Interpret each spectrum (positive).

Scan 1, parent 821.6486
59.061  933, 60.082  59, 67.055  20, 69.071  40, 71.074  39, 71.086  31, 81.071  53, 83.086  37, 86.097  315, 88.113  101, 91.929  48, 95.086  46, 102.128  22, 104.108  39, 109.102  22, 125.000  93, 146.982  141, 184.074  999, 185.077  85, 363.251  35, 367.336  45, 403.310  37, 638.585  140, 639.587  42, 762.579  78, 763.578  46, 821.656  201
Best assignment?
Ion formula C46H91N2NaO6P+; adduct and structure open. Likely class: Sphingolipids. (p = 0.94). Observed at 844 s.
Peak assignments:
  821.656: C46H91N2NaO6P+ (precursor)
  763.578: C42H81N2NaO6P+ (loss of C4H10)
  762.579: C43H82NNaO6P+ (loss of C3H9N)
  95.086: C7H11+
  88.113: C5H14N+
  86.097: C5H12N+
  81.071: C6H9+
  60.082: C3H10N+
  59.061: C2H7N2+

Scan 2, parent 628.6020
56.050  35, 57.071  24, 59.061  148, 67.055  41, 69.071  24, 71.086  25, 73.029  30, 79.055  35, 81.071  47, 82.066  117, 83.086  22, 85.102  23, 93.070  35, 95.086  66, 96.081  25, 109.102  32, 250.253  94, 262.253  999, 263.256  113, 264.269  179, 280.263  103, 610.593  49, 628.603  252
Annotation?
Ion formula C42H78NO2+; adduct and structure open. (p = 0.99). Observed at 845 s.
Peak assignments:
  628.603: C42H78NO2+ (precursor)
  610.593: C42H76NO+ (loss of H2O)
  280.263: C18H34NO+
  264.269: C18H34N+
  262.253: C18H32N+
  250.253: C17H32N+
  95.086: C7H11+
  82.066: C5H8N+
  81.071: C6H9+
  67.055: C5H7+

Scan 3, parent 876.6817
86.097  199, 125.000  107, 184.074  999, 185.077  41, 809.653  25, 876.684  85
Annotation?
Lipid: PC O-44:6 (C52H94NO7P, [M+H]+). Observed at 846 s.
Peak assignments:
  876.684: C52H95NO7P+ (precursor)
  125.000: C2H6O4P+
  86.097: C5H12N+

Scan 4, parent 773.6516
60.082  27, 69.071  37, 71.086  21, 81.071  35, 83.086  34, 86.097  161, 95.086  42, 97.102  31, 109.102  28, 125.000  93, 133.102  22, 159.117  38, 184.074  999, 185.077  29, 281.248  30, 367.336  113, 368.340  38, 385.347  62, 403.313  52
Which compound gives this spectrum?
Fragments are those of a sphingomyelin. Mass fits SM 39:1;O2, C44H89N2O6P, as [M+H]+. Observed at 848 s.
Peak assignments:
  95.086: C7H11+
  86.097: C5H12N+

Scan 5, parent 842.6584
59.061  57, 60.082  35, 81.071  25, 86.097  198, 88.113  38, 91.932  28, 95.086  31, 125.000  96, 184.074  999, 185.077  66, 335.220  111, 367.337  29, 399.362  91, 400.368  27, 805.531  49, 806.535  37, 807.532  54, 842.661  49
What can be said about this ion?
Level 3: PC 40:2 | C48H92NO8P | [M+H]+. Only the total of carbons and double bonds is known. Observed at 848 s.
Peak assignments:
  842.661: C48H93NO8P+ (precursor)
  399.362: C28H47O+
  125.000: C2H6O4P+
  86.097: C5H12N+

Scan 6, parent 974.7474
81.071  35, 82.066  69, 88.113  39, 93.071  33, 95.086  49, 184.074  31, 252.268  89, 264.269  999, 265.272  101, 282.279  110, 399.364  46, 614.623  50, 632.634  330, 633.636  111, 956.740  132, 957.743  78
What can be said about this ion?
C54H104NO13+; most likely C54H103NO13 as [M+H]+. No structure assigned. Likely class: Sphingolipids. (p = 0.99). Observed at 855 s.
Peak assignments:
  956.740: C54H102NO12+ (loss of H2O)
  632.634: C42H82NO2+
  614.623: C42H80NO+
  399.364: C28H47O+
  282.279: C18H36NO+
  264.269: C18H34N+
  252.268: C17H34N+
  95.086: C7H11+
  82.066: C5H8N+

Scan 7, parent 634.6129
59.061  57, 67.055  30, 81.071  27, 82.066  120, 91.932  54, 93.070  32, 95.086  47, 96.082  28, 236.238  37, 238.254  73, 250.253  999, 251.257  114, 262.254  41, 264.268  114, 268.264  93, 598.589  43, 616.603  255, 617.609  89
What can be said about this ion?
C41H80NO3+; most likely C41H79NO3 as [M+H]+. No structure assigned. Likely class: Sphingolipids. (p = 0.99). Observed at 858 s.
Peak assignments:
  616.603: C41H78NO2+ (loss of H2O)
  268.264: C17H34NO+
  264.268: C18H34N+
  262.254: C18H32N+
  250.253: C17H32N+
  238.254: C16H32N+
  95.086: C7H11+
  82.066: C5H8N+

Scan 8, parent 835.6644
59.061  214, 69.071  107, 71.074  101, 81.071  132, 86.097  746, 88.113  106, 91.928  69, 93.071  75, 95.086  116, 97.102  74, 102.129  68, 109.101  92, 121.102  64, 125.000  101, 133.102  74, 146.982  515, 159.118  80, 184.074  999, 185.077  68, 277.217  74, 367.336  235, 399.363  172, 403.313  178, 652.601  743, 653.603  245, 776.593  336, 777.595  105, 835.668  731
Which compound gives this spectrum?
Ion formula C47H93N2NaO6P+; adduct and structure open. Likely class: Sphingolipids. (p = 0.99). Observed at 860 s.
Peak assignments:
  835.668: C47H93N2NaO6P+ (precursor)
  776.593: C44H84NNaO6P+ (loss of C3H9N)
  159.118: C12H15+
  133.102: C10H13+
  121.102: C9H13+
  109.101: C8H13+
  102.129: C6H16N+
  97.102: C7H13+
  95.086: C7H11+
  93.071: C7H9+
  88.113: C5H14N+
  86.097: C5H12N+
  81.071: C6H9+
  69.071: C5H9+
  59.061: C2H7N2+

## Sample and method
Organism or sample type: Homo sapiens
Instrument: Q-Exactive
Preparation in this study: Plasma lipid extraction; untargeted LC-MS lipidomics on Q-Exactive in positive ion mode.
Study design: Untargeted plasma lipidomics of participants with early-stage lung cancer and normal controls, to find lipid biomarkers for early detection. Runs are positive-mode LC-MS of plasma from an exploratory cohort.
Method: positive mode LC-MS, Q-Exactive
Clinical group: normal control
Material: plasma
Study: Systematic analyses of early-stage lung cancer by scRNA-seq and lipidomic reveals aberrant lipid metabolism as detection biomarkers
